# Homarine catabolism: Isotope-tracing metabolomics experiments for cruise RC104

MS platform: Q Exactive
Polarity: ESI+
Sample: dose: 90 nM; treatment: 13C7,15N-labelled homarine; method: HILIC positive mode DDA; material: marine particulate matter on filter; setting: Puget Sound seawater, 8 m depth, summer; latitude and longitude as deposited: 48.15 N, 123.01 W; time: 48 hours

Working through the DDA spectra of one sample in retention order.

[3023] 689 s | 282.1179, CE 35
56.0502	8	C3H6N+
57.0343	11	C3H5O+
74.0607	47	C3H8NO+
98.0604	4	C5H8NO+
100.9468	1
102.0554	7	C4H8NO2+
103.0393	10	C4H7O3+
116.0707	14	C5H10NO2+
130.0499	35	C5H8NO3+
134.0811	66	C5H12NO3+
143.0186	2
144.0654	59	C6H10NO3+
155.1833	1
162.0760	10	C6H12NO4+
190.0708	36	C7H12NO5+
216.9866	7
217.9017	7
234.9974	2
240.9862	2
241.0135	5
253.9778	6
258.9973	2
259.0238	4
271.9869	2
276.9942	2
282.1179	100	precursor
Assignment: Tentative composition C10H20NO8+. (p = 0.51)

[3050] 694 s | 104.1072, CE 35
58.0658	1	C3H8N+
60.0815	14	C3H10N+
86.0605	1
104.1073	100	precursor
Assignment: Ion formula C5H14NO+; adduct and structure open. Likely class: Organonitrogen compounds. Possibly formed in the source. (p = 1.00)

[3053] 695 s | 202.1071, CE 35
58.0657	1
60.0815	24	C3H10N+
69.0341	1	C4H5O+
83.0133	2	C4H3O2+
97.0288	27	C5H5O2+
100.0396	1
115.0390	1	C5H7O3+
125.0232	4	C6H5O3+
137.9972	1
143.0338	19	C6H7O4+
156.0080	1
161.0445	1
173.9912	1
178.9971	1
179.0250	1
184.0602	1
197.0080	1
200.0426	1
202.1072	100	precursor
Assignment: Ion formula C9H16NO4+; adduct and structure open. (p = 0.99).
Structure candidates, most likely first: 0.18 [(2R,3R)-2,3-dicarboxycyclopropyl]methyl-trimethylazanium, C[N+](C)(C)CC1C(C(=O)[O-])C1C(=O)O as [M+H]+ | 0.04 C[N+](C)(C)CCC(=CC(=O)O)C(=O)O as [M]+ (in silico) | 0.78 other

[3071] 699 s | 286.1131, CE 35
61.0291	17	C2H5O2+
73.0291	10	C3H5O2+
85.0290	100	C4H5O2+
91.0394	12	C3H7O3+
97.0285	28	C5H5O2+
123.0869	11
127.0389	36	C6H7O3+
145.0495	94	C6H9O4+
163.0599	24	C6H11O5+
176.0764	9
185.0294	9	C4H9O8+
192.9893	22
195.0012	10
203.9749	10
211.0001	15
224.0583	14
271.7942	11
Assignment: Ion C9H20NO9+, likely [M+NH4]+ of C9H16O9; structure open. (p = 0.93)

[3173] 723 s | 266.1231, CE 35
60.0815	6	C3H10N+
73.0290	6	C3H5O2+
86.0968	3	C5H12N+
104.1073	77	C5H14NO+
132.1019	24	C6H14NO2+
207.0321	2
207.9968	2
219.7731	3
219.9978	6
220.1176	2
238.0082	3
243.0131	2
266.1230	100	precursor
Assignment: Ion C10H20NO7+, likely [M]+ of C10H20NO7; structure open. (p = 0.93).
Structure candidates for C10H20NO7 [M]+, most likely first: 0.21 C[N+](C)(C)CCOC(=O)C(O)C(O)C(O)C(=O)O (in silico) | 0.79 other

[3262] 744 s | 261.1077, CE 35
108.0446	1	C6H6NO+
126.0550	3	C6H8NO2+
138.0545	1	C7H8NO2+
140.0700	1	C7H10NO2+
150.0549	1	C8H8NO2+
152.0576	1
153.0658	5	C7H9N2O2+
154.0495	1	C7H8NO3+
154.0734	1	C7H10N2O2+•
155.0575	1
165.0656	1	C8H9N2O2+
167.0813	3	C8H11N2O2+
168.0651	1	C8H10NO3+
170.0444	1	C7H8NO4+
171.0760	1	C7H11N2O3+
197.0555	1	C8H9N2O4+
198.0635	2	C8H10N2O4+•
198.0748	1
200.0790	1	C8H12N2O4+•
202.0947	13
213.0865	4	C9H13N2O4+
215.1027	1	C9H15N2O4+
218.9426	1
225.0864	2
226.0703	1
237.9902	1
246.0844	8	C9H14N2O6+•
261.1077	100	precursor
Assignment: Ion C10H17N2O6+, likely [M+H]+ of C10H16N2O6; structure open. Likely class: Carboxylic acids and derivatives. (p = 0.99).
Structure candidates for C10H16N2O6 [M+H]+, most likely first: 0.12 COC1=C(N)CC(O)(CO)C(O)C1=NCC(=O)O (in silico) | 0.07 COC1=C(N)C(O)C(O)(CO)CC1=NCC(=O)O (in silico) | 0.81 other

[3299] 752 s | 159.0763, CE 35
53.0393	3
54.0426	3
70.0657	100	C4H8N+
72.0814	4
76.9286	11
76.9335	4
86.0605	4	C4H8NO+
94.9439	4
95.0494	6
96.0528	37
105.0449	4
106.0483	16
113.0711	73	C5H9N2O+
114.0551	17	C5H8NO2+
115.0867	11	C5H11N2O+
116.0707	3
117.9597	13
117.9811	3
117.9904	4
135.9700	16
135.9917	5
136.0000	8
141.0655	4
142.0040	18
142.0498	2
154.0102	8
159.0761	46	precursor
Assignment: Ion formula C6H11N2O3+; adduct and structure open. This ion alone may not settle the call. (p = 0.98)

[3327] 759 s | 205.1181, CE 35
58.0659	11	C3H8N+
68.9898	2
70.0658	12	C4H8N+
74.0243	18	C2H4NO2+
76.0399	3
81.0982	2
84.0450	5	C4H6NO+
102.0553	100	C4H8NO2+
104.0709	60	C4H10NO2+
105.9857	2
128.0708	3
130.0146	2
130.0500	3
134.0445	2
139.0584	2
149.0233	5
169.0613	2
178.9625	4
187.1073	5	C8H15N2O3+
191.9658	2
196.9731	9
205.1182	23	precursor
Assignment: Ion formula C8H17N2O4+; adduct and structure open. Likely class: Carboxylic acids and derivatives. (p = 1.00)

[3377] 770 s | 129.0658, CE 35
72.0772	4
72.9744	4
83.0609	86	C4H7N2+
87.9122	3
88.0398	6	C3H6NO2+
100.0395	12	C4H6NO2+
101.0711	9	C4H9N2O+
129.0658	100	precursor
Assignment: Ion C5H9N2O2+, likely [M+H]+ of C5H8N2O2; structure open. Likely class: Carboxylic acids and derivatives. (p = 0.84).
Structure candidates for C5H8N2O2 [M+H]+, most likely first: 0.10 1,2,5,6-tetrahydropyrimidine-6-carboxylic acid, O=C(O)C1CC=NCN1 | 0.08 1,2,3,6-tetrahydropyrazine-2-carboxylic acid, O=C(O)C1CN=CCN1 | 0.82 other

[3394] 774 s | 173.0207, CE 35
75.0447	3
98.9846	100	H4O4P+
116.9950	5	H6O5P+
140.0107	2
Assignment: Ion C3H10O6P+, likely [M+H]+ of C3H9O6P; structure open. (p = 0.97).
Structure candidates for C3H9O6P [M+H]+, most likely first: 0.31 Glycerol 3-phosphate, O=P(O)(O)OCC(O)CO | 0.13 Glycerol 2-phosphate, O=P(O)(O)OC(CO)CO | 0.56 other

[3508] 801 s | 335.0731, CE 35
75.0447	2
81.0341	11	C5H5O+
85.0288	3
98.9846	100	H4O4P+
109.0287	16	C6H5O2+
116.9949	4
127.0388	4
163.0599	6	C6H11O5+
173.0209	28	C3H10O6P+
215.8223	6
261.0368	27	C6H14O9P+
335.0734	25	precursor
Assignment: Ion C9H20O11P+, likely [M+H]+ of C9H19O11P; structure open. Likely class: Glycerophospholipids. (p = 1.00).
Structure candidates for C9H19O11P [M+H]+, most likely first: 0.39 Glycerylphosphoinositol, O=P(O)(OCC(O)CO)OC1C(O)C(O)C(O)C(O)C1O | 0.04 O=P(O)(OCC(O)CO)OC1OC(CO)C(O)C(O)C1O | 0.03 O=P(O)(OC(CO)CO)OC1C(O)C(O)C(O)C(O)C1O (in silico) | 0.54 other

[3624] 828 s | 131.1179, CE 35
56.9977	12
72.0815	16	C4H10N+
75.0560	24	C2H7N2O+
85.0418	14
85.0483	15
88.9536	11
107.9509	13
114.0918	57	C6H12NO+
129.1392	13
131.1180	100	precursor
Assignment: Ion C6H15N2O+, likely [M+H]+ of C6H14N2O; structure open. (p = 0.96).
Structure candidates for C6H14N2O [M+H]+, most likely first: 0.35 N-acetylputrescine, CC(=O)NCCCCN | 0.65 other

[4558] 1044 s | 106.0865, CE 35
64.9281	10
64.9554	23
68.9587	9
68.9837	8
70.0658	52	C4H8N+
76.9083	8
86.0123	8
88.0762	100	C4H10NO+
91.9301	8
106.0866	84	precursor
Assignment: Ion formula C4H12NO2+; adduct and structure open. This ion alone may not settle the call. (p = 0.94)

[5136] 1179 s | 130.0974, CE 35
50.9286	4
56.0502	8	C3H6N+
60.0564	6
70.0658	100	C4H8N+
71.0498	14	C4H7O+
74.0971	9	C4H12N+
78.8802	5
84.0814	12
88.0762	6	C4H10NO+
96.1057	5
112.0759	6
112.0874	18	C5H10N3+
130.0976	20	precursor
Assignment: Ion C5H12N3O+, likely [M+H]+ of C5H11N3O; structure open. (p = 0.76).
Structure candidates, most likely first: 0.27 4-guanidinobutanal, N=C(N)NCCCC=O as [M+H]+ | 0.04 1-(diaminomethylidene)pyrrolidin-1-ium-2-ol, NC(N)=[N+]1CCCC1O as [M+H]+ | 0.69 other
